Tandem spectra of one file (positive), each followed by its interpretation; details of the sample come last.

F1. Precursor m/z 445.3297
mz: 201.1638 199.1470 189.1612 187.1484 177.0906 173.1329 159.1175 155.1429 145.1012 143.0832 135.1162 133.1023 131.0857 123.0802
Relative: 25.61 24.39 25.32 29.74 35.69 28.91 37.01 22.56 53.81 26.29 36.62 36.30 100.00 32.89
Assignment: Composition C28H45O4+; not identified further. Observed at 4.9 min.
Peak formulas, by exact mass: m/z 201.1638 C15H21+ | m/z 199.1470 C15H19+ | m/z 187.1484 C14H19+ | m/z 177.0906 C11H13O2+ | m/z 173.1329 C13H17+ | m/z 159.1175 C12H15+ | m/z 155.1429 C10H19O+ | m/z 145.1012 C11H13+ | m/z 135.1162 C10H15+ | m/z 131.0857 C10H11+ | m/z 123.0802 C8H11O+

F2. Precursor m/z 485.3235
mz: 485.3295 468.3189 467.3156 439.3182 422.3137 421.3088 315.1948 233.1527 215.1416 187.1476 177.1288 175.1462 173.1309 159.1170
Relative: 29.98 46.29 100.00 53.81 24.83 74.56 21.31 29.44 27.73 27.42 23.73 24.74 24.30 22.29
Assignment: Ion C30H45O5+, likely [M+H]+ of C30H44O5; structure open. Class: Prenol lipids. Observed at 5.2 min.
Possible structures for C30H44O5 [M+H]+ (probability): C=C(C)C1CCC2(C(=O)O)CCC3(C(=O)O)C(CCC4C5(C)CCC(=O)C(C)(C)C5CCC43C)C12 (10%) | CC1(C(=O)O)CC(O)C2(C)CCC3(C)C(=CC(=O)C4C5(C)CCC(=O)C(C)(C)C5CCC43C)C2C1 (3%) | Propapyriogenin A2, CC1(C)CC2C3=CC(O)C4C5(C)CCC(=O)C(C)(C)C5CCC4(C)C3(C)CCC2(C(=O)O)CC1=O (3%) | something else (84%)
Peak formulas, by exact mass: m/z 485.3295 C30H45O5+ precursor | m/z 467.3156 C30H43O4+ | m/z 439.3182 C29H43O3+ | m/z 421.3088 C29H41O2+ | m/z 315.1948 C20H27O3+ | m/z 233.1527 C15H21O2+ | m/z 187.1476 C14H19+ | m/z 159.1170 C12H15+

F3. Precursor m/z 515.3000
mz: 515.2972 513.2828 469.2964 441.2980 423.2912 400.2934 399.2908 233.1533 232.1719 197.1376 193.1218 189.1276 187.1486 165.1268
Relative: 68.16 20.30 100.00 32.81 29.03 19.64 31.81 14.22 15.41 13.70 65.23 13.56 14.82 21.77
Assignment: Composition C30H43O7+; not identified further. Observed at 5.3 min.
Peak formulas, by exact mass: m/z 515.2972 C30H43O7+ precursor | m/z 469.2964 C29H41O5+ | m/z 441.2980 C28H41O4+ | m/z 423.2912 C28H39O3+ | m/z 399.2908 C26H39O3+ | m/z 233.1533 C15H21O2+ | m/z 193.1218 C12H17O2+ | m/z 189.1276 C13H17O+ | m/z 187.1486 C14H19+ | m/z 165.1268 C11H17O+

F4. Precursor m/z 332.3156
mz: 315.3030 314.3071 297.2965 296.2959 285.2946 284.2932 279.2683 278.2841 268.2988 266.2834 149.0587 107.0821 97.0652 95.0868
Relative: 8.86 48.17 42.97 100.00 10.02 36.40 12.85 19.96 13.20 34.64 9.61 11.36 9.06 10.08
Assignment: Ion C19H42NO3+, likely [M+H]+ of C19H41NO3; structure open. Observed at 5.8 min.
Peak formulas, by exact mass: m/z 296.2959 C19H38NO+ | m/z 284.2932 C18H38NO+ | m/z 279.2683 C19H35O+ | m/z 278.2841 C19H36N+ | m/z 268.2988 C18H38N+ | m/z 266.2834 C18H36N+ | m/z 97.0652 C6H9O+

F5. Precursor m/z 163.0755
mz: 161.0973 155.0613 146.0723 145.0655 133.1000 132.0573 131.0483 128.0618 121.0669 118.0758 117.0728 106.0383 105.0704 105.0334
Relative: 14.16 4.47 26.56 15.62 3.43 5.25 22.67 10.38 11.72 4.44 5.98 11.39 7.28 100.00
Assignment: Composition C10H11O2+; not identified further. May be an in-source fragment. Observed at 6.2 min.
Peak formulas, by exact mass: m/z 146.0723 C10H10O+• | m/z 145.0655 C10H9O+ | m/z 131.0483 C9H7O+ | m/z 128.0618 C10H8+• | m/z 105.0704 C8H9+ | m/z 105.0334 C7H5O+

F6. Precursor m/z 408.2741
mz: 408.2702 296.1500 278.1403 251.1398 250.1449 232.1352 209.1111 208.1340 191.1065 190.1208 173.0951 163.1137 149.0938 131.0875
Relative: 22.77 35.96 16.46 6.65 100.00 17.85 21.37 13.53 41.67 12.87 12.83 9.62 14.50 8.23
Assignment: Composition C23H38NO5+; not identified further. Observed at 6.4 min.
Peak formulas, by exact mass: m/z 408.2702 C23H38NO5+ precursor | m/z 296.1500 C15H22NO5+ | m/z 250.1449 C14H20NO3+ | m/z 208.1340 C12H18NO2+ | m/z 191.1065 C12H15O2+ | m/z 173.0951 C12H13O+

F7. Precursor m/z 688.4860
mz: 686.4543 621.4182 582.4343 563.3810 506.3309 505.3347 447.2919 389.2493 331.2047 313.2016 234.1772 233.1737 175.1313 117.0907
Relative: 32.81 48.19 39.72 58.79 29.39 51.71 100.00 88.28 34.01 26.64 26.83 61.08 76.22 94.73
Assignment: No annotation. Observed at 8.2 min.

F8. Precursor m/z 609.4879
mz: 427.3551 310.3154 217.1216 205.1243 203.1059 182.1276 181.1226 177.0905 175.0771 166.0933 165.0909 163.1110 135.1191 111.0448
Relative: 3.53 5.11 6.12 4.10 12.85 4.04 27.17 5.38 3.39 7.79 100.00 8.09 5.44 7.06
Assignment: Composition C40H65O4+; not identified further. Observed at 9.6 min.
Peak formulas, by exact mass: m/z 217.1216 C14H17O2+ | m/z 203.1059 C13H15O2+ | m/z 181.1226 C11H17O2+ | m/z 177.0905 C11H13O2+ | m/z 165.0909 C10H13O2+ | m/z 163.1110 C11H15O+ | m/z 111.0448 C6H7O2+

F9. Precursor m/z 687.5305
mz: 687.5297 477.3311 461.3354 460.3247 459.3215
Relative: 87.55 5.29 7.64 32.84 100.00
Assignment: Composition C44H72NaO4+; not identified further. Another ion of the same compound would help confirm this. Observed at 11.0 min.
Peak formulas, by exact mass: m/z 687.5297 C44H72NaO4+ precursor | m/z 477.3311 C30H46NaO3+ | m/z 459.3215 C30H44NaO2+

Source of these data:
Organism or sample type: Atta texana
Mass spectrometer: maXis
Study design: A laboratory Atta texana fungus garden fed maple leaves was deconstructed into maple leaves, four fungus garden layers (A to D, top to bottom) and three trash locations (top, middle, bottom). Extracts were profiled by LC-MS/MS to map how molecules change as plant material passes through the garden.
Sample metadata: method: C18 reversed phase LC, maXis Q-TOF, ESI positive; material: fungus garden; extract: dichloromethane-methanol (2:1); setting: fungus garden layer D
Dataset: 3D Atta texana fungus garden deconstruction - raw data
Keywords: Atta texana, Fungus-growing Atta texana
Repository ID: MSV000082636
